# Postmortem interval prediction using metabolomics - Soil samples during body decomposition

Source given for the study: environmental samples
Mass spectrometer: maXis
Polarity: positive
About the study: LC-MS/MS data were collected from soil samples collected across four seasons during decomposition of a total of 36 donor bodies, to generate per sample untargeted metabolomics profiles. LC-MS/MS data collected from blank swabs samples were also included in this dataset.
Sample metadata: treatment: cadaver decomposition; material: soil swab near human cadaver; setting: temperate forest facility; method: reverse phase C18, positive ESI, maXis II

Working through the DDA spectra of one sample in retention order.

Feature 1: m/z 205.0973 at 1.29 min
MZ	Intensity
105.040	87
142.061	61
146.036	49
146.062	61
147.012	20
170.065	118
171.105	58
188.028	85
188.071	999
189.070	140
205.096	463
Tryptophan, NC(Cc1c[nH]c2ccccc12)C(=O)O; C11H12N2O2, [M+H]+. No standard was run. Class: Indoles and derivatives.
Candidates for C11H12N2O2 [M+H]+, with the chance of each: 93% Tryptophan, NC(Cc1c[nH]c2ccccc12)C(=O)O; 7% something else

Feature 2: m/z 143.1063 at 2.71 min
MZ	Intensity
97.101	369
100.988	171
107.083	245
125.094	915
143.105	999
C8H15O2+; most likely C8H14O2 as [M+H]+. No structure assigned.
Candidates for C8H14O2 [M+H]+, with the chance of each: 11% CCCC1CCCC(=O)O1; 4% 2-hydroxy-2,5,5-trimethylcyclopentan-1-one, CC1(C)CCC(C)(O)C1=O; 3% gamma-Octanolactone, CCCCC1CCC(=O)O1; 3% 3,6-Octanedione, CCC(=O)CCC(=O)CC; 79% something else

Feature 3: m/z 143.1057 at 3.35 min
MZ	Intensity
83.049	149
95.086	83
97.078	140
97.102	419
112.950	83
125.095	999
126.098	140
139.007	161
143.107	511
C8H15O2+; most likely C8H14O2 as [M+H]+. No structure assigned.
Candidates for C8H14O2 [M+H]+, with the chance of each: 16% 6,7-dimethyloxepan-2-one, CC1CCCC(=O)OC1C; 12% CCCC1CCCC(=O)O1; 7% gamma-Octanolactone, CCCCC1CCC(=O)O1; 65% something else

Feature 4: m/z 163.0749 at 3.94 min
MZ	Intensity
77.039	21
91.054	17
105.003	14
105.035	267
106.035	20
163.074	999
The ion is C10H11O2+. Possibly formed in the source.

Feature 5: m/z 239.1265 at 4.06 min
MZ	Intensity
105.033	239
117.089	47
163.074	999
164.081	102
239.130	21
C13H19O4+; most likely C13H18O4 as [M+H]+. No structure assigned.
Candidates for C13H18O4 [M+H]+, with the chance of each: 30% 1-(2-hydroxypropoxy)propan-2-yl benzoate, CC(O)COCC(C)OC(=O)c1ccccc1; 12% 3-(3-hydroxypropoxy)propyl benzoate, O=C(OCCCOCCCO)c1ccccc1; 6% 2-(2-hydroxypropoxy)propyl benzoate, CC(O)COC(C)COC(=O)c1ccccc1; 6% 1-(1-hydroxypropan-2-yloxy)propan-2-yl benzoate, CC(CO)OCC(C)OC(=O)c1ccccc1; 3% 2-(1-hydroxypropan-2-yloxy)propyl benzoate, CC(CO)OC(C)COC(=O)c1ccccc1; 43% something else

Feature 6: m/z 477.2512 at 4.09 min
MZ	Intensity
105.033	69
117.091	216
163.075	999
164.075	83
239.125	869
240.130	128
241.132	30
The ion is C26H37O8+.

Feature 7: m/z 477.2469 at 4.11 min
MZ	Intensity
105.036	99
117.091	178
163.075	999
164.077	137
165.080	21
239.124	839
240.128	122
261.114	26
C26H37O8+; most likely C13H18O4 as [2M+H]+. No structure assigned. Another ion of the same compound would help confirm this.

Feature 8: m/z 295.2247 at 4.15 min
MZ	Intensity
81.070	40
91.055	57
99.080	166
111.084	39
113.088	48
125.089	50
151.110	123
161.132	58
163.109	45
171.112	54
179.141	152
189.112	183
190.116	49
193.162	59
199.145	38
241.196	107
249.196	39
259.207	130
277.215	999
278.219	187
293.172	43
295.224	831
C18H31O3+; most likely C18H30O3 as [M+H]+. No structure assigned. Class: Fatty Acyls.

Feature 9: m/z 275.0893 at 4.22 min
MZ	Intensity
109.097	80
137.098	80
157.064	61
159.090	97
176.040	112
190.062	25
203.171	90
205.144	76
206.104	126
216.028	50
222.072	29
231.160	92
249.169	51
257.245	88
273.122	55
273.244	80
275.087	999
Not annotated.

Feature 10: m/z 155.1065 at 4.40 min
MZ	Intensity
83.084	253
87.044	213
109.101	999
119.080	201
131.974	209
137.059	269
The ion is C9H15O2+.
Candidates for C9H14O2 [M+H]+, with the chance of each: 10% 1,2-dimethylcyclohex-3-ene-1-carboxylic acid, CC1C=CCCC1(C)C(=O)O; 90% something else

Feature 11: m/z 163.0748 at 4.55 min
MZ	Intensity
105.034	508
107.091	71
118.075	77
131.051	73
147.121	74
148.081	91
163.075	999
The ion is C10H11O2+. Possibly formed in the source.

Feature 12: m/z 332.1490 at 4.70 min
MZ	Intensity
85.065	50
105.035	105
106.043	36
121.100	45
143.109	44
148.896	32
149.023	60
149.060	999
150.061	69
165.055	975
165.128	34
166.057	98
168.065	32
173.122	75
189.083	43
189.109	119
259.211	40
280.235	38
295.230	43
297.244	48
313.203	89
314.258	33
The ion is C18H22NO5+.

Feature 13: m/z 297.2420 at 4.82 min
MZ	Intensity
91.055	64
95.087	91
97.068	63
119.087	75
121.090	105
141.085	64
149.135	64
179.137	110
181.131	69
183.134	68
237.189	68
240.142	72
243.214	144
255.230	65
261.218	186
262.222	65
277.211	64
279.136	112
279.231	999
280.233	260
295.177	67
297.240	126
The ion is C18H33O3+.

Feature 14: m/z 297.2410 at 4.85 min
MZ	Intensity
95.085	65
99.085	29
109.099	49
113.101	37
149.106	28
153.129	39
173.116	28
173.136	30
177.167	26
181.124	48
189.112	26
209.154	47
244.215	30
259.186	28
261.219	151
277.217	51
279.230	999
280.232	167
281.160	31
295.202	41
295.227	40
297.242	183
C18H33O3+; most likely C18H32O3 as [M+H]+. No structure assigned.

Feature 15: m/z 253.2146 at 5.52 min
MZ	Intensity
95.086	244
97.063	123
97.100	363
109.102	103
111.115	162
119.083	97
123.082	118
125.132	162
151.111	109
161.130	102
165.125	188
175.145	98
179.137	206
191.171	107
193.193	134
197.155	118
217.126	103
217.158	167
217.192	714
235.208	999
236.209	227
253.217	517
The ion is C16H29O2+.

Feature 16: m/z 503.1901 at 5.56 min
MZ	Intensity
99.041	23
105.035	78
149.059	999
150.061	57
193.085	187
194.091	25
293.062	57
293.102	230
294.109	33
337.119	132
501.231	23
C26H31O10+; most likely C26H30O10 as [M+H]+. No structure assigned.
Candidates for C26H30O10 [M+H]+, with the chance of each: 22% O=C(CCC(=O)OCCOCCOC(=O)c1ccccc1)OCCOCCOC(=O)c1ccccc1 (in silico); 78% something else

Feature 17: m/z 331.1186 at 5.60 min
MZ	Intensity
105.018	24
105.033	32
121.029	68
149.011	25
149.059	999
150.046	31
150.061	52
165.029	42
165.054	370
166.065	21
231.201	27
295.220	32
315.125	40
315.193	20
C18H19O6+; most likely C18H18O6 as [M+H]+. No structure assigned.
Candidates for C18H18O6 [M+H]+, with the chance of each: 8% O=C(OCCOCCOC(=O)c1ccc(O)cc1)c1ccccc1 (in silico); 5% O=C(OCCOCCOC(=O)c1ccccc1O)c1ccccc1 (in silico); 87% something else

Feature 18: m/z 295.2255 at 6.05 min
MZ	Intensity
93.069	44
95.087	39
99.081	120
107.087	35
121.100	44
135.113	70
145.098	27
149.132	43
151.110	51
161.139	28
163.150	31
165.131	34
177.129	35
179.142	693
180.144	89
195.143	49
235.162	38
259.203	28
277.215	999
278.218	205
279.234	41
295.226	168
C18H30O3, seen as [M+H]+: FA 18:3;O. Only the carbons, unsaturation and extra oxygens of the chain are known.

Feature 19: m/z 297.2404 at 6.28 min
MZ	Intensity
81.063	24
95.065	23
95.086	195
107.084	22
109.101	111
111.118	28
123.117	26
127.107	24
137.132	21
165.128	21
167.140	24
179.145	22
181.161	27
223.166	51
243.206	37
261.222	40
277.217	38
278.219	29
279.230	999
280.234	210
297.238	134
The ion is C18H33O3+.

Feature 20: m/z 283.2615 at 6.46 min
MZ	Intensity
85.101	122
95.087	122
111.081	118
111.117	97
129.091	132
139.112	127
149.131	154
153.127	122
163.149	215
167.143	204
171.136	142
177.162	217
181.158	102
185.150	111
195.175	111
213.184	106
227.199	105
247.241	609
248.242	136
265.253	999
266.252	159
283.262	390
The ion is C18H35O2+.
